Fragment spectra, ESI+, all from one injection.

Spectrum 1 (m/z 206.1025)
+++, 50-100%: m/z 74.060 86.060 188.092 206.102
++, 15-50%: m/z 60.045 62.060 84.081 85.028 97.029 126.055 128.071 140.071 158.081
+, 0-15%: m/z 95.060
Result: Composition C8H16NO5+; not identified further. Estimated probability 0.99. Eluted at 22 s.
Annotated peaks: 60.045: C2H6NO+ | 62.060: C2H8NO+ | 74.060: C3H8NO+ | 84.081: C5H10N+ | 85.028: C4H5O2+ | 86.060: C4H8NO+ | 97.029: C5H5O2+ | 126.055: C6H8NO2+ | 128.071: C6H10NO2+ | 140.071: C7H10NO2+ | 158.081: C7H12NO3+ | 188.092: C8H14NO4+ | 206.102: precursor

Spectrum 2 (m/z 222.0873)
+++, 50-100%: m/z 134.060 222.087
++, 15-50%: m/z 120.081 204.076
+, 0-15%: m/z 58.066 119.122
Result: Tentative composition C10H12N3O3+. Estimated probability 0.64. Eluted at 52 s.
Annotated peaks: 58.066: C3H8N+ | 120.081: C8H10N+ | 134.060: C8H8NO+ | 204.076: C10H10N3O2+ | 222.087: precursor

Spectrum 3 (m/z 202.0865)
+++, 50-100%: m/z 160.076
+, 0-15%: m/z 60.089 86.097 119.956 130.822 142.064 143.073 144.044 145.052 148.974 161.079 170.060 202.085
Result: Composition C12H12NO2+; not identified further. Likely class: Indoles and derivatives. Estimated probability 1.00. Eluted at 149 s.
Annotated peaks: 160.076: C10H10NO+ | 170.060: C11H8NO+ | 202.085: precursor

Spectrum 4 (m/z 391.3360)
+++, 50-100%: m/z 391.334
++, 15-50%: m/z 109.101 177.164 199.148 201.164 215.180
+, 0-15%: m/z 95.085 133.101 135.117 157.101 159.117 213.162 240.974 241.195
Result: Tentative composition C29H43+. Estimated probability 0.50. Eluted at 482 s.
Annotated peaks: 95.085: C7H11+ | 109.101: C8H13+ | 133.101: C10H13+ | 135.117: C10H15+ | 157.101: C12H13+ | 159.117: C12H15+ | 177.164: C13H21+ | 199.148: C15H19+ | 201.164: C15H21+ | 215.180: C16H23+ | 241.195: C18H25+ | 391.334: precursor

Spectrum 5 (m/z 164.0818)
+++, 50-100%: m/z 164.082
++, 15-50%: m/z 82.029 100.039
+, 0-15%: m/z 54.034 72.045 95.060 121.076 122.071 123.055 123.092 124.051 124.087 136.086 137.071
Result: Composition C8H10N3O+; not identified further. Estimated probability 0.95. Eluted at 703 s.
Annotated peaks: 54.034: C3H4N+ | 72.045: C3H6NO+ | 82.029: C4H4NO+ | 95.060: C5H7N2+ | 121.076: C7H9N2+ | 122.071: C6H8N3+ | 123.055: C6H7N2O+ | 124.051: C5H6N3O+ | 136.086: C7H10N3+ | 137.071: C7H9N2O+ | 164.082: precursor

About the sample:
Source: Rattus
Acquired on: Q Exactive
Preparation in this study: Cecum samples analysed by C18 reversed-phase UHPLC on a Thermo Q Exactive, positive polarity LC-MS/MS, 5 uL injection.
Material: cecum
Method: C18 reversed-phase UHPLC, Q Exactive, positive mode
Project: SEED - Rat Cecum
Tags: SEED, CMI, rat, cecum
MassIVE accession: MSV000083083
